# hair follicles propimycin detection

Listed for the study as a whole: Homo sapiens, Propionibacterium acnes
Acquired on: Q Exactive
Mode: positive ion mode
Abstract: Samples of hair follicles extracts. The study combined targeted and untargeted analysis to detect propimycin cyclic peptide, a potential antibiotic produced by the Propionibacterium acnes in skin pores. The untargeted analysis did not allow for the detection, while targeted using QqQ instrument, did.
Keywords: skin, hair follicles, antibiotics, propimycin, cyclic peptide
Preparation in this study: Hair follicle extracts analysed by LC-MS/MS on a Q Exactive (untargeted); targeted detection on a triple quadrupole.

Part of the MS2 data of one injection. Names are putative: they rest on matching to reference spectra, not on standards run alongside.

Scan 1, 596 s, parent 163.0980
ABUNDANT (>30%)	163.0979 [C8H11N4+ (precursor)] 136.0869 [C7H10N3+ (HCN lost)] 123.0796 [C6H9N3+•] 122.0713 [C6H8N3+ (C2H3N lost)] 82.0527 81.0449 [C4H5N2+ (C4H6N2 lost)]
LESS ABUNDANT (10-30%)	140.0818 95.0604 [C5H7N2+ (C3H4N2 lost)] 80.0371 [C4H4N2+•]
LOW ABUNDANCE (<10%)	121.0761 [C7H9N2+ (CH2N2 lost)] 121.0634 98.0713 [C4H8N3+ (C4H3N lost)] 97.0761 [C5H9N2+ (C3H2N2 lost)] 83.0605 [C4H7N2+ (C4H4N2 lost)]
Call: The ion is C8H11N4+. Estimated probability 1.00.

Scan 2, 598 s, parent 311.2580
ABUNDANT (>30%)	311.2574 [C19H35O3+ (precursor)] 271.2631 135.1168 121.1011 97.1012 [C7H13+] 95.0856 [C7H11+] 83.0857 [C6H11+] 81.0701 [C6H9+]
LESS ABUNDANT (10-30%)	149.1328 [C11H17+ (C8H18O3 lost)] 123.1168 111.0804 [C7H11O+] 109.1013 [C8H13+] 93.0699 [C7H9+] 85.1013 [C6H13+]
Call: The ion is C19H35O3+. May be an in-source fragment. Estimated probability 1.00.

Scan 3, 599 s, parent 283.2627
ABUNDANT (>30%)	247.2421 [C18H31+ (2 H2O lost)] 163.1482 149.1326 [C11H17+ (C7H18O2 lost)] 135.1168 121.1012 109.1013 [C8H13+ (C10H22O2 lost)] 107.0855 [C8H11+ (C10H24O2 lost)] 97.1013 [C7H13+ (C11H22O2 lost)] 97.0649 [C6H9O+ (C12H26O lost)] 95.0856 [C7H11+ (C11H24O2 lost)] 93.0700 [C7H9+ (C11H26O2 lost)] 85.1013 [C6H13+ (C12H22O2 lost)] 83.0857 [C6H11+] 81.0701 [C6H9+]
Call: C18H34O2, [M+H]+: FA 18:1 or an isomer (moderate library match). Double-bond position and branching are not determined.

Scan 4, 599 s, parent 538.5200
ABUNDANT (>30%)	278.2839 [C19H36N+] 264.2684 [C18H34N+] 250.2529 [C17H32N+]
LESS ABUNDANT (10-30%)	520.5095 [C34H66NO2+ (H2O lost)] 285.2418 [C17H33O3+] 282.2785 [C18H36NO+] 279.2877 266.2842 [C18H36N+] 265.2719 251.2565 95.0855 [C7H11+] 82.0653 [C5H8N+] 81.0701 [C6H9+]
LOW ABUNDANCE (<10%)	252.2682 [C17H34N+]
Call: ceramide; Cer 34:1;O2; C34H67NO3; [M+H]+. Sum composition; the individual chains are not resolved.

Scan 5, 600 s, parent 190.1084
ABUNDANT (>30%)	149.0822 [C7H9N4+ (C2H3N lost)]
LESS ABUNDANT (10-30%)	148.0869 [C8H10N3+ (CH2N2 lost)] 124.0870 [C6H10N3+ (C3H2N2 lost)] 107.0604 [C6H7N2+ (C3H5N3 lost)] 80.0497 [C5H6N+ (C4H6N4 lost)]
LOW ABUNDANCE (<10%)	190.1116 150.0885 108.0559 [C5H6N3+ (C4H6N2 lost)] 85.0398
Call: The ion is C9H12N5+. Estimated probability 0.97.
